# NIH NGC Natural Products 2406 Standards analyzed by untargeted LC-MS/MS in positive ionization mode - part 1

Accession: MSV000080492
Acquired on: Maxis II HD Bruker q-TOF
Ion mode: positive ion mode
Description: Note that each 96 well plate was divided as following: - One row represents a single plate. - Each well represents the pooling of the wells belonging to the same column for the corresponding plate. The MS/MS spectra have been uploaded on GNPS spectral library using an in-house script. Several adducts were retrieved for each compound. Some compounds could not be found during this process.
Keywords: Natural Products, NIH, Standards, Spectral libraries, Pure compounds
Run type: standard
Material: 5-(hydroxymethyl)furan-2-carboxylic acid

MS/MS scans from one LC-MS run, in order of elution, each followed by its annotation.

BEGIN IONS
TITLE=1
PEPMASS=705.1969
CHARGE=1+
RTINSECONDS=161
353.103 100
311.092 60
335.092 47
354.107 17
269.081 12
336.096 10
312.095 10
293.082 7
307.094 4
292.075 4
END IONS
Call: Ion formula C40H33O12+; adduct and structure open. Likely class: Angucyclines. This ion alone may not settle the call. (p = 0.93)

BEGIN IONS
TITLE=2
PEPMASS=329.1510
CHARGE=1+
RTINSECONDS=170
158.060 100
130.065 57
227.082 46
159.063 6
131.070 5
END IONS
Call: Main product ions: 227.082 C13H11N2O2+, 158.060 C10H8NO+, 130.065 C9H8N+. Likely formula C18H20N2O4 ([M+H]+, ion C18H21N2O4+). (p = 0.94).
Possible structures for C18H20N2O4 [M+H]+ (probability): Penipyridone C, CC(C)CC(=O)NC(=O)c1c[nH]c(C(O)c2ccccc2)cc1=O 0.06 | CC(C)CC(=O)n1cc(C(N)=O)c(=O)cc1C(O)c1ccccc1 0.06 | something else 0.88

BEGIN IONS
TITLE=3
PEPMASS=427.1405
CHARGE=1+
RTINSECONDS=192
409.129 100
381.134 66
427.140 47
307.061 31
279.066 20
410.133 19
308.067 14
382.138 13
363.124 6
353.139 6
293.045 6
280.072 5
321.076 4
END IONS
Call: Likely formula C23H22O8 ([M+H]+, ion C23H23O8+). (p = 0.93)

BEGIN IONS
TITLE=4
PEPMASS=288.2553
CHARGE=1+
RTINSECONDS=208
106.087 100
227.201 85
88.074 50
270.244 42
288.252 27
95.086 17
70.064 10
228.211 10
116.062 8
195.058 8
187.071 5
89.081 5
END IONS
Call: Lauryl diethanolamide, CCCCCCCCCCCC(=O)N(CCO)CCO or a close isomer (C16H33NO3, [M+H]+). Likely class: Fatty Acyls. (p = 0.96).
Possible structures for C16H33NO3 [M+H]+ (probability): Lauryl diethanolamide, CCCCCCCCCCCC(=O)N(CCO)CCO 0.15 | something else 0.85

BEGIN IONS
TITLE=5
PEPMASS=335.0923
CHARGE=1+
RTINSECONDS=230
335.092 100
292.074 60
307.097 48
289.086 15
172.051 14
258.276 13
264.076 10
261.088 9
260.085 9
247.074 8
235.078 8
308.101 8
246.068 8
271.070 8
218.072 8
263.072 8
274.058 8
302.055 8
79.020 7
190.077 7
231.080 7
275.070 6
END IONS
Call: Fragments: 307.097 C19H15O4+, 289.086 C19H13O3+, 247.074 C17H11O2+, 235.078 C16H11O2+. Ion formula C20H15O5+; adduct and structure open. Likely class: Angucyclines. (p = 1.00).
Possible structures for C20H16O6 [M+H-H2O]+ (probability): COc1cccc2c1C(=O)c1c(O)cc3c(c1C2=O)C(=O)CC(C)(O)C3 0.30 | something else 0.70

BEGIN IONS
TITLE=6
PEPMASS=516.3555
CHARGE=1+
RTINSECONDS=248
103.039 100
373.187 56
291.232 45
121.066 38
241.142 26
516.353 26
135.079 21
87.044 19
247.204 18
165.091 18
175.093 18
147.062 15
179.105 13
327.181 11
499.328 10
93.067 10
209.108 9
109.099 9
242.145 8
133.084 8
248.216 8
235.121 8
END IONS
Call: Likely formula C27H46O8 ([M+NH4]+, ion C27H50NO8+). (p = 0.92).
Possible structures for C27H46O8 [M+NH4]+ (probability): CCCCCCCCCc1ccc(OCCOCCOCCOCCOCCOCC(=O)O)cc1 0.40 | CCCCCCC(C)(C)c1ccc(OCCOCCOCCOCCOCCOCC(=O)O)cc1 (in silico) 0.06 | CCC(C)CCC(CC)c1ccc(OCCOCCOCCOCCOCCOCC(=O)O)cc1 0.03 | something else 0.51

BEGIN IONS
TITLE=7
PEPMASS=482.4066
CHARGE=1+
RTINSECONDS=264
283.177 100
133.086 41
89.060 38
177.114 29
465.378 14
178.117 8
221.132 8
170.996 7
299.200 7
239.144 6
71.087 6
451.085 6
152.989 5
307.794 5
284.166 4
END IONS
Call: Main product ions: 465.378 C25H53O7+, 283.177 C12H27O7+. Likely formula C25H52O7 ([M+NH4]+, ion C25H56NO7+). (p = 0.91).
Possible structures for C25H52O7 [M+NH4]+ (probability): CCCCCCCCCCCCCOCCOCCOCCOCCOCCOCCO 0.22 | CCCCCCCCCCCC(C)OCCOCCOCCOCCOCCOCCO (in silico) 0.10 | something else 0.68

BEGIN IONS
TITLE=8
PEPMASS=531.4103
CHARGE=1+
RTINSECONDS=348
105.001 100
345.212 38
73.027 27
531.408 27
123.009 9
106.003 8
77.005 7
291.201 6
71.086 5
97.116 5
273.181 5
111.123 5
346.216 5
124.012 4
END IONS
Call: Likely formula C30H58O5S ([M+H]+, ion C30H59O5S+). Likely class: Carboxylic acids and derivatives. (p = 0.96).
Possible structures for C30H58O5S [M+H]+ (probability): Didodecyl 3,3'-sulphinylbispropionate, CCCCCCCCCCCCOC(=O)CC[S+]([O-])CCC(=O)OCCCCCCCCCCCC 0.44 | CCCCCCCCCCCCOC(=O)CCSCCC(=O)OCCCCCCC(O)CCCCC 0.04 | CCCCCCCCCCCCOC(=O)CCSCC(O)C(=O)OCCCCCCCCCCCC 0.03 | CCCCCCCCCCCCOC(=O)CCSCCC(=O)OCCCCCCCCCCCCO (in silico) 0.03 | something else 0.46
